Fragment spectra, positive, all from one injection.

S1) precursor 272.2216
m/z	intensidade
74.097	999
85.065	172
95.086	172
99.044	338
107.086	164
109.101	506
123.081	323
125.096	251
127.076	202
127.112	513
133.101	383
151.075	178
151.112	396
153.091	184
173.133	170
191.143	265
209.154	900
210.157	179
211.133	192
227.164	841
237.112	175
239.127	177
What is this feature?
The ion is C15H30NO3+. Retention time: 172 s.
Fragment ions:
- m/z 227.164 C13H23O3+ (C2H7N lost)
- m/z 209.154 C13H21O2+ (C2H9NO lost)
- m/z 191.143 C13H19O+ (C2H11NO2 lost)
- m/z 173.133 C13H17+ (C2H13NO3 lost)
- m/z 133.101 C10H13+
- m/z 127.112 C8H15O+
- m/z 127.076 C7H11O2+
- m/z 125.096 C8H13O+
- m/z 123.081 C8H11O+
- m/z 109.101 C8H13+
- m/z 107.086 C8H11+
- m/z 99.044 C5H7O2+
- m/z 95.086 C7H11+
- m/z 85.065 C5H9O+

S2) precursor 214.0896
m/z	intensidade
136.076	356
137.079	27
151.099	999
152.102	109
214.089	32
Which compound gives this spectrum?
Ion C10H16NO2S+, likely [M+H]+ of C10H15NO2S; structure open. Likely class: Pyridines and derivatives. Retention time: 40 s.
Ranked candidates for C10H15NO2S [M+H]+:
- 4-methoxy-3,5-dimethyl-2-(methylsulfinylmethyl)pyridine, COc1c(C)cnc(CS(C)=O)c1C 0.15
- none of these 0.85
Fragment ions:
- m/z 214.089 precursor
- m/z 151.099 C9H13NO+•
- m/z 136.076 C8H10NO+ (C2H6OS lost)

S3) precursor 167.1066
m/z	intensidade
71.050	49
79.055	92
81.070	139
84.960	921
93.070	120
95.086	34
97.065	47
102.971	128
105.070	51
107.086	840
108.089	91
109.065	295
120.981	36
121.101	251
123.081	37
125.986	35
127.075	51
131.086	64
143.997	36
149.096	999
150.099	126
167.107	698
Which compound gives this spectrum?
The ion is C10H15O2+. Retention time: 159 s.
Fragment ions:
- m/z 167.107 precursor
- m/z 149.096 C10H13O+ (H2O lost)
- m/z 131.086 C10H11+ (2 H2O lost)
- m/z 127.075 C7H11O2+ (C3H4 lost)
- m/z 121.101 C9H13+ (CH2O2 lost)
- m/z 109.065 C7H9O+ (C3H6O lost)
- m/z 107.086 C8H11+ (C2H4O2 lost)
- m/z 105.070 C8H9+ (C2H6O2 lost)
- m/z 97.065 C6H9O+ (C4H6O lost)
- m/z 93.070 C7H9+ (C3H6O2 lost)
- m/z 81.070 C6H9+ (C4H6O2 lost)
- m/z 79.055 C6H7+ (C4H8O2 lost)
- m/z 71.050 C4H7O+ (C6H8O lost)

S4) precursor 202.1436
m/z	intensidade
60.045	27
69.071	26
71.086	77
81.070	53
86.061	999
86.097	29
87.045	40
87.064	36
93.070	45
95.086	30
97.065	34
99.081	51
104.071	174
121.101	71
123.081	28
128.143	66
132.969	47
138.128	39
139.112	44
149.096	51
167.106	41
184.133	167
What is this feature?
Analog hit: 3-hydroxynonanoyl GABA | CCCCCCC(O)CC(=O)NCCCC(=O)O | [M+H]+ | delta -58.0419 | -C3H6O. 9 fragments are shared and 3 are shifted. Formula C10H19NO3, [M+H]+. The link is tentative. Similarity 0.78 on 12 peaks. Retention time: 176 s.
Fragment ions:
- m/z 184.133 C10H18NO2+ (H2O lost)
- m/z 139.112 C9H15O+ (CH5NO2 lost)
- m/z 121.101 C9H13+ (CH7NO3 lost)
- m/z 104.071 C4H10NO2+ (C6H10O lost)
- m/z 97.065 C6H9O+
- m/z 95.086 C7H11+
- m/z 93.070 C7H9+
- m/z 87.045 C4H7O2+
- m/z 86.061 C4H8NO+
- m/z 81.070 C6H9+
- m/z 69.071 C5H9+

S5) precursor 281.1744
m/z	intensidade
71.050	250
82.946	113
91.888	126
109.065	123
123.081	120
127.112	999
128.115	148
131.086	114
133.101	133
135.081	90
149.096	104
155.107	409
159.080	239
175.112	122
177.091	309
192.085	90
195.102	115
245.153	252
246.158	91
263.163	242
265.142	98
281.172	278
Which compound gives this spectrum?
The ion is C16H25O4+. Retention time: 214 s.
Fragment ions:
- m/z 281.172 precursor
- m/z 263.163 C16H23O3+ (H2O lost)
- m/z 245.153 C16H21O2+ (2 H2O lost)
- m/z 195.102 C11H15O3+ (C5H10O lost)
- m/z 177.091 C11H13O2+
- m/z 175.112 C12H15O+
- m/z 155.107 C9H15O2+
- m/z 149.096 C10H13O+
- m/z 135.081 C9H11O+
- m/z 133.101 C10H13+
- m/z 131.086 C10H11+
- m/z 127.112 C8H15O+
- m/z 123.081 C8H11O+
- m/z 109.065 C7H9O+
- m/z 71.050 C4H7O+

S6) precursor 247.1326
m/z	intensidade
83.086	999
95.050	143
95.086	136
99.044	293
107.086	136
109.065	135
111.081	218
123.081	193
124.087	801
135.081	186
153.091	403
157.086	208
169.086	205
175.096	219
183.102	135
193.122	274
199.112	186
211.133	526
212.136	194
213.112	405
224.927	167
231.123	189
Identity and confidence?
The ion is C15H19O3+. Retention time: 149 s.
Fragment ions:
- m/z 199.112 C14H15O+ (CH4O2 lost)
- m/z 193.122 C12H17O2+ (C3H2O lost)
- m/z 183.102 C10H15O3+ (C5H4 lost)
- m/z 169.086 C9H13O3+ (C6H6 lost)
- m/z 157.086 C8H13O3+ (C7H6 lost)
- m/z 153.091 C9H13O2+ (C6H6O lost)
- m/z 135.081 C9H11O+
- m/z 123.081 C8H11O+
- m/z 111.081 C7H11O+
- m/z 109.065 C7H9O+
- m/z 107.086 C8H11+
- m/z 99.044 C5H7O2+
- m/z 95.086 C7H11+
- m/z 95.050 C6H7O+
- m/z 83.086 C6H11+

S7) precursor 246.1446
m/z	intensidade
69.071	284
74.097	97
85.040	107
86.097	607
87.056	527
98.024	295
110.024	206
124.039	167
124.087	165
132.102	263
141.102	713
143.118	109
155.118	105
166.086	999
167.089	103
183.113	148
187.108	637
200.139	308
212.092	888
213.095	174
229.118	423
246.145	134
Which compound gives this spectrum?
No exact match. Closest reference: aspartylleucine, CC(C)CC(NC(=O)C(N)CC(=O)O)C(=O)O ([M+H]+ 247.1288), shifted by -0.9840 (+HN -O). 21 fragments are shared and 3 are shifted. Likely C10H19N3O4, observed as [M+H]+. The link is tentative. Retention time: 32 s.
Fragment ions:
- m/z 246.145 precursor
- m/z 229.118 C10H17N2O4+ (NH3 lost)
- m/z 200.139 C9H18N3O2+ (CH2O2 lost)
- m/z 187.108 C8H15N2O3+ (C2H5NO lost)
- m/z 183.113 C9H15N2O2+ (CH5NO2 lost)
- m/z 166.086 C9H12NO2+ (CH8N2O2 lost)
- m/z 155.118 C8H15N2O+ (C2H5NO3 lost)
- m/z 143.118 C7H15N2O+
- m/z 141.102 C7H13N2O+
- m/z 132.102 C6H14NO2+
- m/z 124.039 C6H6NO2+
- m/z 110.024 C5H4NO2+
- m/z 98.024 C4H4NO2+
- m/z 87.056 C3H7N2O+
- m/z 86.097 C5H12N+
- m/z 85.040 C3H5N2O+
- m/z 69.071 C5H9+

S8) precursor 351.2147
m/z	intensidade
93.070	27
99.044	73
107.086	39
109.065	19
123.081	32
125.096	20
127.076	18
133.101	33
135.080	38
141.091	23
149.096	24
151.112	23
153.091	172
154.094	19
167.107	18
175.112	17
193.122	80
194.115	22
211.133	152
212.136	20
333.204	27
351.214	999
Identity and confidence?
Best ion formula, uncertain: C18H32NaO5+. Retention time: 213 s.
Fragment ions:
- m/z 351.214 precursor
- m/z 333.204 C18H30NaO4+ (H2O lost)
- m/z 211.133 C12H19O3+
- m/z 193.122 C12H17O2+
- m/z 175.112 C12H15O+
- m/z 167.107 C10H15O2+
- m/z 153.091 C9H13O2+
- m/z 151.112 C10H15O+
- m/z 149.096 C10H13O+
- m/z 141.091 C8H13O2+
- m/z 135.080 C9H11O+
- m/z 133.101 C10H13+
- m/z 127.076 C7H11O2+
- m/z 125.096 C8H13O+
- m/z 123.081 C8H11O+
- m/z 109.065 C7H9O+
- m/z 107.086 C8H11+
- m/z 99.044 C5H7O2+
- m/z 93.070 C7H9+

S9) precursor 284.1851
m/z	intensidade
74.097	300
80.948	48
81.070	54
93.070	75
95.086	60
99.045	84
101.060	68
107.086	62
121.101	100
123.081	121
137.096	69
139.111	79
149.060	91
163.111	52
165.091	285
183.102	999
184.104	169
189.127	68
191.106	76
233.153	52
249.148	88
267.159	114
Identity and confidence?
The ion is C15H26NO4+. Retention time: 215 s.
Fragment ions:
- m/z 267.159 C15H23O4+ (NH3 lost)
- m/z 249.148 C15H21O3+ (H2O + NH3 lost)
- m/z 191.106 C12H15O2+ (C3H11NO2 lost)
- m/z 189.127 C13H17O+ (C2H9NO3 lost)
- m/z 183.102 C10H15O3+
- m/z 165.091 C10H13O2+
- m/z 163.111 C11H15O+
- m/z 149.060 C9H9O2+
- m/z 139.111 C9H15O+
- m/z 137.096 C9H13O+
- m/z 123.081 C8H11O+
- m/z 121.101 C9H13+
- m/z 107.086 C8H11+
- m/z 101.060 C5H9O2+
- m/z 99.045 C5H7O2+
- m/z 95.086 C7H11+
- m/z 93.070 C7H9+
- m/z 81.070 C6H9+

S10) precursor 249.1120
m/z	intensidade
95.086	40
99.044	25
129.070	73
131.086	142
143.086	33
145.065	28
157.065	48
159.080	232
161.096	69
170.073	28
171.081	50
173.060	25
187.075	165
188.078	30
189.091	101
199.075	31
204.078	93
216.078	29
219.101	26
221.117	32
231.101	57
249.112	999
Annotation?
Level 3: related to the [M+H-H2O]+ ion of 1-[3-hydroxy-2-(2-hydroxypropan-2-yl)-2,3-dihydro-1-benzofuran-5-yl]ethanone, CC(=O)c1ccc2c(c1)C(O)C(C(C)(C)O)O2, with +CH2O (+30.0106 Da). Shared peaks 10, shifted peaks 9. Ion formula C14H17O4+. The scaffold is a hypothesis. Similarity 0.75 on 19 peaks. Retention time: 159 s.
Fragment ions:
- m/z 249.112 precursor
- m/z 231.101 C14H15O3+ (H2O lost)
- m/z 219.101 C13H15O3+ (CH2O lost)
- m/z 216.078 C13H12O3+•
- m/z 204.078 C12H12O3+•
- m/z 199.075 C13H11O2+ (CH6O2 lost)
- m/z 189.091 C12H13O2+ (C2H4O2 lost)
- m/z 187.075 C12H11O2+ (C2H6O2 lost)
- m/z 171.081 C12H11O+ (C2H6O3 lost)
- m/z 161.096 C11H13O+ (C3H4O3 lost)
- m/z 159.080 C11H11O+ (C3H6O3 lost)
- m/z 157.065 C11H9O+ (C3H8O3 lost)
- m/z 145.065 C10H9O+
- m/z 131.086 C10H11+
- m/z 129.070 C10H9+
- m/z 95.086 C7H11+

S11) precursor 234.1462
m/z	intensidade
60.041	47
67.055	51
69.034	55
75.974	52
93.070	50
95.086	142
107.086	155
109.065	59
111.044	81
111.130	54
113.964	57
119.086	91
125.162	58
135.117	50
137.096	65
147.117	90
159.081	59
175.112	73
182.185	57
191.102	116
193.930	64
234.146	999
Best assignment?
The ion is C12H21NNaO2+. This ion alone may not settle the call. Retention time: 217 s.
Fragment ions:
- m/z 234.146 precursor
- m/z 175.112 C12H15O+ (H6NNaO lost)
- m/z 147.117 C11H15+ (CH6NNaO2 lost)
- m/z 137.096 C9H13O+ (C3H8NNaO lost)
- m/z 135.117 C10H15+ (C2H6NNaO2 lost)
- m/z 119.086 C9H11+
- m/z 111.044 C6H7O2+
- m/z 109.065 C7H9O+
- m/z 107.086 C8H11+
- m/z 95.086 C7H11+
- m/z 93.070 C7H9+
- m/z 69.034 C4H5O+
- m/z 67.055 C5H7+

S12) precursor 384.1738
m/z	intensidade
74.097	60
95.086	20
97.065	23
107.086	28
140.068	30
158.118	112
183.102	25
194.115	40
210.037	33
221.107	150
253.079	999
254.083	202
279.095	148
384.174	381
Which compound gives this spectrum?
C21H25N3O2S, [M+H]+: Quetiapine or an isomer (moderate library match). c1ccc2c(c1)C(N1CCN(CCOCCO)CC1)=Nc1ccccc1S2. Class: Benzothiazepines. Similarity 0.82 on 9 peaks. Retention time: 194 s.
Fragment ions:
- m/z 384.174 precursor
- m/z 279.095 C17H15N2S+
- m/z 253.079 C15H13N2S+
- m/z 221.107 C15H13N2+
- m/z 210.037 C13H8NS+
- m/z 158.118 C8H16NO2+

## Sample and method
Species: Homo sapiens
MS platform: Q Exactive
Study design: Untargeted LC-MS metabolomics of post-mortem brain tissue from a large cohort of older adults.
Material: brain tissue
Title: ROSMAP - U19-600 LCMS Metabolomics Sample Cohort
Tags: brain
MassIVE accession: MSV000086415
